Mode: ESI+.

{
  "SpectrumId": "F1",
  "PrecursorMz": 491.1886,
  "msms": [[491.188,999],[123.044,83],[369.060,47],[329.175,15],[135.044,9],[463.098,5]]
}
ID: Unknown. Energy setting: 27.5.

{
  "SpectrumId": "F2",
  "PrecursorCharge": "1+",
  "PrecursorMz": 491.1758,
  "msms": [[163.039,999,"C9H7O3+"],[147.044,370,"C9H7O2+"],[135.044,190,"C8H7O2+"],[491.172,178,"precursor"],[227.052,123],[145.028,119,"C9H5O2+"],[287.073,95],[119.049,85,"C8H7O+"],[117.034,84,"C8H5O+"],[181.050,81,"C9H9O4+"],[89.039,56,"C7H5+"],[91.054,46,"C7H7+"],[325.092,36],[164.042,35],[287.032,27]]
}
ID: Likely formula C21H30O13 ([M+H]+, ion C21H31O13+). (p = 0.90). Energy setting: 27.5.
Chance of each structure for C21H30O13 [M+H]+: CC(O)C(O)C(O)C(O)COC1OC(COC(=O)C=Cc2ccc(O)c(O)c2)C(O)C(O)C1O 0.45 | none of these 0.55

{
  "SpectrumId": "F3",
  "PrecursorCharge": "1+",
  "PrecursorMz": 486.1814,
  "msms": [[127.039,999,"C6H7O3+"],[109.029,931,"C6H5O2+"],[187.060,768,"C8H11O5+"],[97.029,565,"C5H5O2+"],[81.034,487,"C5H5O+"],[53.039,319,"C4H5+"],[247.081,248,"C10H15O7+"],[145.049,235,"C6H9O4+"],[69.034,228,"C4H5O+"],[85.029,167,"C4H5O2+"],[99.044,159,"C5H7O2+"],[169.049,88,"C8H9O4+"],[205.070,82,"C8H13O6+"],[229.071,77,"C10H13O6+"],[61.029,64,"C2H5O2+"],[71.050,63,"C4H7O+"],[67.019,48,"C4H3O+"],[177.054,33],[103.040,26],[115.039,22],[163.039,21]]
}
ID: Likely formula C18H28O14 ([M+NH4]+, ion C18H32NO14+). (p = 0.99). Energy setting: 27.5.

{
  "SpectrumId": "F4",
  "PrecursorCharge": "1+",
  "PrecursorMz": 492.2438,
  "msms": [[133.101,999,"C10H13+"],[173.133,296,"C13H17+"],[191.143,245,"C13H19O+"],[85.029,178,"C4H5O2+"],[127.039,130,"C6H7O3+"],[105.019,119,"C3H5O4+"],[109.029,95,"C6H5O2+"],[209.153,94,"C13H21O2+"],[97.029,88,"C5H5O2+"],[87.008,80,"C3H3O3+"],[95.086,73,"C7H11+"],[145.050,70,"C6H9O4+"],[131.085,55,"C10H11+"],[69.034,52,"C4H5O+"],[231.050,49,"C9H11O7+"],[105.070,44,"C8H9+"],[81.034,42,"C5H5O+"],[121.101,42,"C9H13+"],[151.112,41,"C10H15O+"],[159.029,41,"C6H7O5+"],[99.044,32],[158.109,31],[163.148,30],[107.086,28],[295.060,28],[55.019,22],[71.050,22],[61.029,20],[97.065,20]]
}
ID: Likely formula C22H34O11 ([M+NH4]+, ion C22H38NO11+). (p = 0.94). Energy setting: 27.5.

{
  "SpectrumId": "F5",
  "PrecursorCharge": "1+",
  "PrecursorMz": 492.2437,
  "msms": [[191.143,999,"C13H19O+"],[133.101,911,"C10H13+"],[173.133,858,"C13H17+"],[109.065,844,"C7H9O+"],[85.029,754,"C4H5O2+"],[127.039,660,"C6H7O3+"],[109.029,655,"C6H5O2+"],[209.153,627,"C13H21O2+"],[81.071,498,"C6H9+"],[95.050,449,"C6H7O+"],[81.034,428,"C5H5O+"],[107.086,383,"C8H11+"],[69.034,363,"C4H5O+"],[109.102,355,"C8H13+"],[97.029,345,"C5H5O2+"],[121.101,338,"C9H13+"],[149.133,328,"C11H17+"],[105.070,323,"C8H9+"],[105.019,317,"C3H5O4+"],[93.070,286,"C7H9+"],[119.086,273,"C9H11+"],[131.086,248,"C10H11+"],[99.045,244,"C5H7O2+"],[145.050,239,"C6H9O4+"],[153.091,232,"C9H13O2+"],[83.050,229,"C5H7O+"],[87.008,218,"C3H3O3+"],[163.148,198,"C12H19+"],[95.086,195,"C7H11+"],[139.112,182,"C9H15O+"],[135.081,174,"C9H11O+"],[91.055,173,"C7H7+"],[67.055,168,"C5H7+"],[159.029,168,"C6H7O5+"],[79.055,161,"C6H7+"],[147.117,138,"C11H15+"]]
}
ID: Likely formula C22H34O11 ([M+NH4]+, ion C22H38NO11+). (p = 0.99). Energy setting: 27.5.

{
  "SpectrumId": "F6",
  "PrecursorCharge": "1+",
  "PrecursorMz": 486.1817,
  "msms": [[109.029,999,"C6H5O2+"],[127.039,402,"C6H7O3+"],[169.049,341,"C8H9O4+"],[81.034,326,"C5H5O+"],[97.029,275,"C5H5O2+"],[187.060,229,"C8H11O5+"],[69.034,176,"C4H5O+"],[85.029,143,"C4H5O2+"],[163.039,104,"C9H7O3+"],[247.081,89,"C10H15O7+"],[145.049,86,"C6H9O4+"],[139.039,59,"C7H7O3+"],[99.045,57,"C5H7O2+"],[53.039,53,"C4H5+"],[67.019,33],[71.050,31],[145.028,21],[229.069,20]]
}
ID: Likely formula C18H28O14 ([M+NH4]+, ion C18H32NO14+). (p = 0.99). Energy setting: 27.5.

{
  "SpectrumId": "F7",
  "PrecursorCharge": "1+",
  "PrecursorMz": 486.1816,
  "msms": [[127.039,999,"C6H7O3+"],[109.029,918,"C6H5O2+"],[187.060,799,"C8H11O5+"],[81.034,509,"C5H5O+"],[97.029,316,"C5H5O2+"],[69.034,308,"C4H5O+"],[85.029,283,"C4H5O2+"],[53.039,277,"C4H5+"],[247.081,240,"C10H15O7+"],[205.070,234,"C8H13O6+"],[169.050,177,"C8H9O4+"],[99.044,154,"C5H7O2+"],[98.976,129],[445.172,109],[145.050,84,"C6H9O4+"],[229.070,76,"C10H13O6+"],[61.029,56,"C2H5O2+"],[116.986,55],[71.050,53,"C4H7O+"],[427.164,50],[283.121,49],[433.133,48,"C18H25O12+ loss of 2 H2O + NH3"],[103.039,43,"C4H7O3+"],[57.034,30],[158.996,30],[177.007,30],[237.027,30],[307.121,30],[56.965,28],[67.019,28],[325.133,28],[55.019,23],[265.112,21],[295.082,21]]
}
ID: Likely formula C18H28O14 ([M+NH4]+, ion C18H32NO14+). (p = 0.98). Energy setting: 27.5.

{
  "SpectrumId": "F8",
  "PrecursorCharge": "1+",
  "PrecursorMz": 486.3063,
  "msms": [[105.070,999,"C8H9+"],[147.117,544,"C11H15+"],[119.086,530,"C9H11+"],[233.154,457,"C15H21O2+"],[175.112,447,"C12H15O+"],[145.101,436,"C11H13+"],[439.319,434],[109.101,431,"C8H13+"],[187.148,410,"C14H19+"],[81.070,404,"C6H9+"],[95.086,400,"C7H11+"],[107.086,392,"C8H11+"],[159.117,374,"C12H15+"],[215.143,349,"C15H19O+"],[91.055,300,"C7H7+"],[121.101,296,"C9H13+"],[161.096,289,"C11H13O+"],[133.101,286,"C10H13+"],[55.055,285,"C4H7+"],[93.070,263,"C7H9+"],[157.101,255,"C12H13+"],[189.127,244,"C13H17O+"],[95.050,211,"C6H7O+"],[163.039,202,"C9H7O3+"],[142.078,185,"C11H10+•"],[131.086,183,"C10H11+"],[173.133,179,"C13H17+"],[69.034,152,"C4H5O+"],[69.071,147,"C5H9+"],[402.465,141],[97.066,137,"C6H9O+"],[85.029,126,"C4H5O2+"],[332.152,118],[120.905,117],[218.165,115]]
}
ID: Likely formula C25H40O8 ([M+NH4]+, ion C25H44NO8+). Class: Prenol lipids. (p = 0.99). Energy setting: 27.5.
